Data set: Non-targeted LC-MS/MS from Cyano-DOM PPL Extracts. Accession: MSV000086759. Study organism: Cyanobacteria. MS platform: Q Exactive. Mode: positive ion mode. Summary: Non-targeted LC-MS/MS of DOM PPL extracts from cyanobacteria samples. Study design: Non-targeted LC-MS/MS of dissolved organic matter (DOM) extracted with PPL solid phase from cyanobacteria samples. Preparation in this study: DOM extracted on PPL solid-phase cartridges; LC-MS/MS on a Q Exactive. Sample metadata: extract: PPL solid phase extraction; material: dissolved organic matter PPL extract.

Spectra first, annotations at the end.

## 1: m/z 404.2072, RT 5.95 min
55.054=2
57.034=2
69.034=11 <C4H5O+>
71.049=2
74.096=7
81.034=2
83.049=3
85.029=4
87.044=3
93.070=7 <C7H9+>
95.086=3
97.065=10 <C6H9O+>
99.044=10 <C5H7O2+>
101.060=3
105.070=100 <C8H9+>
111.044=5 <C6H7O2+>
111.081=4
113.060=5 <C6H9O2+>
115.076=2
119.049=6 <C8H7O+>
120.053=2
121.065=47 <C8H9O+>
123.080=4 <C8H11O+>
129.055=7 <C6H9O3+>
147.065=7 <C6H11O4+>
157.086=3
267.123=4 <C14H19O5+ (C8H11NO lost)>
387.179=3
## 2: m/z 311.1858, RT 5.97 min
57.070=8 <C4H9+>
93.070=4 <C7H9+>
95.086=7 <C7H11+>
97.065=12 <C6H9O+>
99.044=6 <C5H7O2+>
99.081=7 <C6H11O+>
101.060=6 <C5H9O2+>
107.086=5 <C8H11+>
109.065=5 <C7H9O+>
109.101=5 <C8H13+>
111.044=5 <C6H7O2+>
111.081=7 <C7H11O+>
113.060=7 <C6H9O2+ (C11H18O3 lost)>
115.076=4 <C6H11O2+ (C11H16O3 lost)>
121.101=7 <C9H13+ (C8H14O5 lost)>
123.081=15 <C8H11O+ (C9H16O4 lost)>
125.060=5 <C7H9O2+ (C10H18O3 lost)>
135.080=5 <C9H11O+ (C8H16O4 lost)>
137.096=6 <C9H13O+ (C8H14O4 lost)>
139.112=9 <C9H15O+ (C8H12O4 lost)>
167.107=31 <C10H15O2+ (C7H12O3 lost)>
179.107=5 <C11H15O2+ (C6H12O3 lost)>
185.118=6 <C10H17O3+ (C7H10O2 lost)>
209.117=16 <C12H17O3+ (C5H10O2 lost)>
237.112=12 <C13H17O4+ (C4H10O lost)>
265.180=85 <C16H25O3+ (CH2O2 lost)>
293.175=100 <C17H25O4+ (H2O lost)>
311.186=32 <C17H27O5+ precursor>
## 3: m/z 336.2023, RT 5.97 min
55.055=29 <C4H7+>
57.034=49 <C3H5O+>
59.049=16 <C3H7O+>
67.054=15 <C5H7+>
69.070=20 <C5H9+>
71.049=41 <C4H7O+>
74.096=52
79.054=13 <C6H7+>
81.070=16 <C6H9+>
85.065=26 <C5H9O+>
89.060=22 <C4H9O2+>
95.049=15 <C6H7O+>
95.086=31 <C7H11+>
97.065=100 <C6H9O+>
99.044=47 <C5H7O2+>
101.060=24 <C5H9O2+>
107.086=13 <C8H11+>
109.065=18 <C7H9O+>
109.101=22 <C8H13+>
111.081=37 <C7H11O+>
113.060=34 <C6H9O2+>
115.076=28 <C6H11O2+>
123.081=21 <C8H11O+>
137.060=14 <C8H9O2+ (C7H21NO5 lost)>
137.096=13 <C9H13O+ (C6H17NO6 lost)>
155.106=26 <C9H15O2+ (C6H15NO5 lost)>
301.181=14
319.192=16

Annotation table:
1 (404.2072): Likely formula C22H26O6 ([M+NH4]+, ion C22H30NO6+).
Candidates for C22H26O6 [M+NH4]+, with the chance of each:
  Cc1ccc(C2OC3COC(c4ccc(C)cc4)OC3C(C(O)CO)O2)cc1: 0.47
  Cc1ccc(C2OCC(C(O)C(O)C3COC(c4ccc(C)cc4)O3)O2)cc1: 0.09
  Cc1ccccc1C1OC2COC(c3ccccc3C)OC2C(C(O)CO)O1: 0.04
  Cc1ccc(C2OCC(C3OC(c4ccc(C)cc4)OC3C(O)CO)O2)cc1: 0.03
  other: 0.37
2 (311.1858): The ion is C17H27O5+.
3 (336.2023): The ion is C15H30NO7+.
